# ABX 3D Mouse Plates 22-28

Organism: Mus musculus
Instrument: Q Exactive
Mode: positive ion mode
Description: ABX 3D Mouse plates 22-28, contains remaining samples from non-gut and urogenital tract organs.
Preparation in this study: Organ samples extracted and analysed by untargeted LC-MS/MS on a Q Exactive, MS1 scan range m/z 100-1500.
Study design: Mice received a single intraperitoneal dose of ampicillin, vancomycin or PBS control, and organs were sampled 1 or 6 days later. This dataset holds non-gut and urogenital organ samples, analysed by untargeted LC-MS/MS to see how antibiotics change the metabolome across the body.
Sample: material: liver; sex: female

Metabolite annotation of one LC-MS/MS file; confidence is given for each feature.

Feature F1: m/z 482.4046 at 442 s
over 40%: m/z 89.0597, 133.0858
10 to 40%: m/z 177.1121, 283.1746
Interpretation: Ion C25H56NO7+, likely [M+NH4]+ of C25H52O7; structure open. Likely class: Organooxygen compounds.
Structure candidates for C25H52O7 [M+NH4]+, most likely first: 0.28 CCCCCCCCCCCCCOCCOCCOCCOCCOCCOCCO; 0.06 CCCCCCCCCCCC(C)OCCOCCOCCOCCOCCOCCO (in silico); 0.66 none of these
Peak assignments: 283.1746 C12H27O7+ (C13H29N lost)

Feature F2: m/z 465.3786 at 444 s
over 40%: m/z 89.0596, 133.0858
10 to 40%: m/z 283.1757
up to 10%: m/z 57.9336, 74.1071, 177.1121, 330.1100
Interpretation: Ion C25H53O7+, likely [M+H]+ of C25H52O7; structure open.
Structure candidates for C25H52O7 [M+H]+, most likely first: 0.18 CCCCCCCCCCCCCOCCOCCOCCOCCOCCOCCO; 0.09 CCCCCCCCCCCC(C)OCCOCCOCCOCCOCCOCCO (in silico); 0.73 none of these
Peak assignments: 283.1757 C12H27O7+ (C13H26 lost)

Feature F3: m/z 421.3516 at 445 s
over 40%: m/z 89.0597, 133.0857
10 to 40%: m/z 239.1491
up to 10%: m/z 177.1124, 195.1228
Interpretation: Ion C23H49O6+, likely [M+H]+ of C23H48O6; structure open. Likely class: Organooxygen compounds.
Structure candidates for C23H48O6 [M+H]+, most likely first: 0.16 2-[2-[2-[2-(2-tridecoxyethoxy)ethoxy]ethoxy]ethoxy]ethanol, CCCCCCCCCCCCCOCCOCCOCCOCCOCCO; 0.08 CCCCCCCCCCCC(C)OCCOCCOCCOCCOCCO (in silico); 0.76 none of these
Peak assignments: 195.1228 C8H19O5+; 239.1491 C10H23O6+ (C13H26 lost)

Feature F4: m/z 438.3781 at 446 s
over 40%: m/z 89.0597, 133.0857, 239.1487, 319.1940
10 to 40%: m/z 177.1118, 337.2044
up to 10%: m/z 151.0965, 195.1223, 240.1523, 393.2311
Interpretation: Ion C23H52NO6+, likely [M+NH4]+ of C23H48O6; structure open. Likely class: Organooxygen compounds.
Structure candidates for C23H48O6 [M+NH4]+, most likely first: 0.14 2-[2-[2-[2-(2-tridecoxyethoxy)ethoxy]ethoxy]ethoxy]ethanol, CCCCCCCCCCCCCOCCOCCOCCOCCOCCO; 0.09 CCCCCCCCCCCC(C)OCCOCCOCCOCCOCCO (in silico); 0.03 CCCCCCCC(CCCCC)OCCOCCOCCOCCOCCO; 0.74 none of these
Peak assignments: 151.0965 C6H15O4+; 195.1223 C8H19O5+; 239.1487 C10H23O6+ (C13H29N lost)

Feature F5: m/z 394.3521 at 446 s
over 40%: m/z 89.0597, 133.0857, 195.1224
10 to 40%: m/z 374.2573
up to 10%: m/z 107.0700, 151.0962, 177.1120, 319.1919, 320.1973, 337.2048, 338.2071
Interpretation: Ion C21H48NO5+, likely [M+NH4]+ of C21H44O5; structure open. Likely class: Organooxygen compounds.
Structure candidates for C21H44O5 [M+NH4]+, most likely first: 0.13 2-[2-[2-(2-tridecoxyethoxy)ethoxy]ethoxy]ethanol, CCCCCCCCCCCCCOCCOCCOCCOCCO; 0.06 2-[2-[2-(2-tridecan-7-yloxyethoxy)ethoxy]ethoxy]ethanol, CCCCCCC(CCCCCC)OCCOCCOCCOCCO; 0.04 CCCCCCCCCCCC(C)OCCOCCOCCOCCO (in silico); 0.77 none of these
Peak assignments: 107.0700 C4H11O3+; 151.0962 C6H15O4+; 195.1224 C8H19O5+ (C13H29N lost)

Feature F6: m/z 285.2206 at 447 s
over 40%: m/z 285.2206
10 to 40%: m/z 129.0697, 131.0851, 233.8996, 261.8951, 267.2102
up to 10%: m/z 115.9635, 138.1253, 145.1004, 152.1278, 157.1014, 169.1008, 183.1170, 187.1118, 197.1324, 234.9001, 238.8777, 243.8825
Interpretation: Ion formula C20H29O+; adduct and structure open.
Peak assignments: 129.0697 C10H9+ (C10H20O lost); 131.0851 C10H11+ (C10H18O lost); 145.1004 C11H13+ (C9H16O lost); 157.1014 C12H13+ (C8H16O lost); 169.1008 C13H13+ (C7H16O lost); 183.1170 C14H15+ (C6H14O lost); 187.1118 C13H15O+ (C7H14 lost); 197.1324 C15H17+ (C5H12O lost); 267.2102 C20H27+ (H2O lost); 285.2206 C20H29O+ (precursor)

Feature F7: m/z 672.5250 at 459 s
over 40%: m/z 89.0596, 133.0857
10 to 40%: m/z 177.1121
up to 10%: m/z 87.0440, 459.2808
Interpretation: Ion C34H74NO11+, likely [M+NH4]+ of C34H70O11; structure open. Likely class: Organooxygen compounds.
Structure candidates for C34H70O11 [M+NH4]+, most likely first: 0.28 CCCCCCCCCCCCCCOCCOCCOCCOCCOCCOCCOCCOCCOCCOCCO; 0.05 CCCCCCCCCCCCC(C)OCCOCCOCCOCCOCCOCCOCCOCCOCCOCCO (in silico); 0.67 none of these
Peak assignments: 89.0596 C4H9O2+; 133.0857 C6H13O3+; 177.1121 C8H17O4+; 459.2808 C20H43O11+

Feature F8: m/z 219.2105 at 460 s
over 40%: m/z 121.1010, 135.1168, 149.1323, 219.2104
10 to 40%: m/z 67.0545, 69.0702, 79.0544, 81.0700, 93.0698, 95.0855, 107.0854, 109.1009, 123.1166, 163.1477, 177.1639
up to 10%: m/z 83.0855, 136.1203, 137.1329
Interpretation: Ion formula C16H27+; adduct and structure open.
Peak assignments: 67.0545 C5H7+ (C11H20 lost); 69.0702 C5H9+ (C11H18 lost); 79.0544 C6H7+ (C10H20 lost); 81.0700 C6H9+ (C10H18 lost); 83.0855 C6H11+ (C10H16 lost); 93.0698 C7H9+ (C9H18 lost); 95.0855 C7H11+ (C9H16 lost); 107.0854 C8H11+ (C8H16 lost); 109.1009 C8H13+ (C8H14 lost); 121.1010 C9H13+ (C7H14 lost); 123.1166 C9H15+ (C7H12 lost); 135.1168 C10H15+ (C6H12 lost); 137.1329 C10H17+ (C6H10 lost); 149.1323 C11H17+ (C5H10 lost); 163.1477 C12H19+ (C4H8 lost); 177.1639 C13H21+ (C3H6 lost); 219.2104 C16H27+ (precursor)

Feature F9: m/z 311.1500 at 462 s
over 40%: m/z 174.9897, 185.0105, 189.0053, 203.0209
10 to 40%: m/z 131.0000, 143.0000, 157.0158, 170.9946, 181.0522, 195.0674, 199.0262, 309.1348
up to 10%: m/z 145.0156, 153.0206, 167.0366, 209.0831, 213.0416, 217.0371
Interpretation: No confident match or formula.

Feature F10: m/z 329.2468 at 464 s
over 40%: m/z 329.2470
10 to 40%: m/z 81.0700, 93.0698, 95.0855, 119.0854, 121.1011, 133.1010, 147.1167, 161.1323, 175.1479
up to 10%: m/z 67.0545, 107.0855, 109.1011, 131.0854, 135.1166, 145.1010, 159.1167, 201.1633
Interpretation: Ion formula C22H33O2+; adduct and structure open. Likely class: Fatty Acyls.
Peak assignments: 67.0545 C5H7+; 81.0700 C6H9+; 93.0698 C7H9+; 95.0855 C7H11+; 107.0855 C8H11+; 109.1011 C8H13+; 119.0854 C9H11+; 121.1011 C9H13+; 131.0854 C10H11+ (C12H22O2 lost); 133.1010 C10H13+ (C12H20O2 lost); 135.1166 C10H15+ (C12H18O2 lost); 145.1010 C11H13+ (C11H20O2 lost); 147.1167 C11H15+ (C11H18O2 lost); 159.1167 C12H15+ (C10H18O2 lost); 161.1323 C12H17+ (C10H16O2 lost); 175.1479 C13H19+ (C9H14O2 lost); 201.1633 C15H21+ (C7H12O2 lost); 329.2470 C22H33O2+ (precursor)

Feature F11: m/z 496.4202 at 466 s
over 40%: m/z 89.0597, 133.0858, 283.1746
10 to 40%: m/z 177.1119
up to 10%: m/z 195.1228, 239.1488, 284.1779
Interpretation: Ion C26H58NO7+, likely [M+NH4]+ of C26H54O7; structure open.
Structure candidates for C26H54O7 [M+NH4]+, most likely first: 0.30 3,6,9,12,15,18-Hexaoxadotriacontan-1-ol, CCCCCCCCCCCCCCOCCOCCOCCOCCOCCOCCO; 0.07 CCCCCCCCCCCCC(C)OCCOCCOCCOCCOCCOCCO (in silico); 0.63 none of these
Peak assignments: 283.1746 C12H27O7+

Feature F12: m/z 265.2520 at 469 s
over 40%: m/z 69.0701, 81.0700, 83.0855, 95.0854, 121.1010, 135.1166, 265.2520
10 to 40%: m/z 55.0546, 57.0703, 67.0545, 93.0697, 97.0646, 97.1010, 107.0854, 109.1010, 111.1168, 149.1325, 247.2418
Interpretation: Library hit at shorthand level: FA 18:1 | C18H34O2 | [M+H-H2O]+.
Peak assignments: 55.0546 C4H7+; 57.0703 C4H9+; 67.0545 C5H7+ (C13H26O lost); 69.0701 C5H9+ (C13H24O lost); 81.0700 C6H9+ (C12H24O lost); 83.0855 C6H11+ (C12H22O lost); 93.0697 C7H9+ (C11H24O lost); 95.0854 C7H11+ (C11H22O lost); 97.0646 C6H9O+ (C12H24 lost); 97.1010 C7H13+ (C11H20O lost); 107.0854 C8H11+ (C10H22O lost); 109.1010 C8H13+ (C10H20O lost); 111.1168 C8H15+ (C10H18O lost); 121.1010 C9H13+ (C9H20O lost); 135.1166 C10H15+ (C8H18O lost); 149.1325 C11H17+ (C7H16O lost); 247.2418 C18H31+ (H2O lost); 265.2520 C18H33O+ (precursor)

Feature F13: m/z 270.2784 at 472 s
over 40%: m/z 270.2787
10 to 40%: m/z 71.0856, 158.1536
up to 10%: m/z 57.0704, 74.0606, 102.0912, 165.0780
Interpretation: Ion C17H36NO+, likely [M+H]+ of C17H35NO; structure open.
Structure candidates for C17H35NO [M+H]+, most likely first: 0.28 N,N-bis(2-ethylhexyl)formamide, CCCCC(CC)CN(C=O)CC(CC)CCCC; 0.06 N,N-dioctylformamide, CCCCCCCCN(C=O)CCCCCCCC; 0.04 N-octylnonanamide, CCCCCCCCNC(=O)CCCCCCCC; 0.62 none of these
Peak assignments: 57.0704 C4H9+; 71.0856 C5H11+ (C12H25NO lost); 74.0606 C3H8NO+ (C14H28 lost); 102.0912 C5H12NO+ (C12H24 lost); 158.1536 C9H20NO+ (C8H16 lost); 270.2787 C17H36NO+ (precursor)

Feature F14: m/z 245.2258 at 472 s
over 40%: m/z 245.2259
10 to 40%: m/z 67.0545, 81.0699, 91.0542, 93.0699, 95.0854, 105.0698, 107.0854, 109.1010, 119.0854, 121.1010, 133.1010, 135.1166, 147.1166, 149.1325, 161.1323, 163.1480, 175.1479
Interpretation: Ion formula C18H29+; adduct and structure open. May be an in-source fragment.
Peak assignments: 67.0545 C5H7+ (C13H22 lost); 81.0699 C6H9+ (C12H20 lost); 91.0542 C7H7+ (C11H22 lost); 93.0699 C7H9+ (C11H20 lost); 95.0854 C7H11+ (C11H18 lost); 105.0698 C8H9+ (C10H20 lost); 107.0854 C8H11+ (C10H18 lost); 109.1010 C8H13+ (C10H16 lost); 119.0854 C9H11+ (C9H18 lost); 121.1010 C9H13+ (C9H16 lost); 133.1010 C10H13+ (C8H16 lost); 135.1166 C10H15+ (C8H14 lost); 147.1166 C11H15+ (C7H14 lost); 149.1325 C11H17+ (C7H12 lost); 161.1323 C12H17+ (C6H12 lost); 163.1480 C12H19+ (C6H10 lost); 175.1479 C13H19+ (C5H10 lost); 245.2259 C18H29+ (precursor)

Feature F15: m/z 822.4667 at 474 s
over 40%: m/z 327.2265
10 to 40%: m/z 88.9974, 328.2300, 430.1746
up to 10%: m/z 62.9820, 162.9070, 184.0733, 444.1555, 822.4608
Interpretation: Unassigned.

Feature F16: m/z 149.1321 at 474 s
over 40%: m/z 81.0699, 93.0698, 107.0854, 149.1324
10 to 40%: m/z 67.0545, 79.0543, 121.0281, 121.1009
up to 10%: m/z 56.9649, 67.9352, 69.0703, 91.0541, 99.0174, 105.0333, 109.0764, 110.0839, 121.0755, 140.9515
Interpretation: Ion formula C11H17+; adduct and structure open.
Peak assignments: 67.0545 C5H7+ (C6H10 lost); 69.0703 C5H9+ (C6H8 lost); 79.0543 C6H7+ (C5H10 lost); 81.0699 C6H9+ (C5H8 lost); 91.0541 C7H7+ (C4H10 lost); 93.0698 C7H9+ (C4H8 lost); 107.0854 C8H11+ (C3H6 lost); 121.1009 C9H13+ (C2H4 lost); 149.1324 C11H17+ (precursor)

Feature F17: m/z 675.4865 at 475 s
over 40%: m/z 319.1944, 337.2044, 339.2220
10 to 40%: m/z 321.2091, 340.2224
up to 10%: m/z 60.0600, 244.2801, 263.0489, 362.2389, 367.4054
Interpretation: Unassigned.

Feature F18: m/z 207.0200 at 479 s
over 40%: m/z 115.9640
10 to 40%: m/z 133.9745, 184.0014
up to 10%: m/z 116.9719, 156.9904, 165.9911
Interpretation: Unassigned.

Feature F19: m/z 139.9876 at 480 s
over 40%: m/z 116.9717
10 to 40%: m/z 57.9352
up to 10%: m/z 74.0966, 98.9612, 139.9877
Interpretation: No annotation.

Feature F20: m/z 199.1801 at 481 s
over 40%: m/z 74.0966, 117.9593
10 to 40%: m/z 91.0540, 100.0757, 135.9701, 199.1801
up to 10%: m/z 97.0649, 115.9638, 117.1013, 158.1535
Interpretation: Ion C11H23N2O+, likely [M+H]+ of C11H22N2O; structure open. Likely class: Organic carbonic acids and derivatives.
Structure candidates for C11H22N2O [M+H]+, most likely first: 0.38 3-cyclohexyl-1,1-diethylurea, CCN(CC)C(=O)NC1CCCCC1; 0.62 none of these
Peak assignments: 74.0966 C4H12N+ (C7H11NO lost); 91.0540 C7H7+ (C4H16N2O lost); 97.0649 C6H9O+ (C5H14N2 lost); 100.0757 C5H10NO+ (C6H13N lost); 117.1013 C5H13N2O+ (C6H10 lost); 158.1535 C9H20NO+ (C2H3N lost); 199.1801 C11H23N2O+ (precursor)
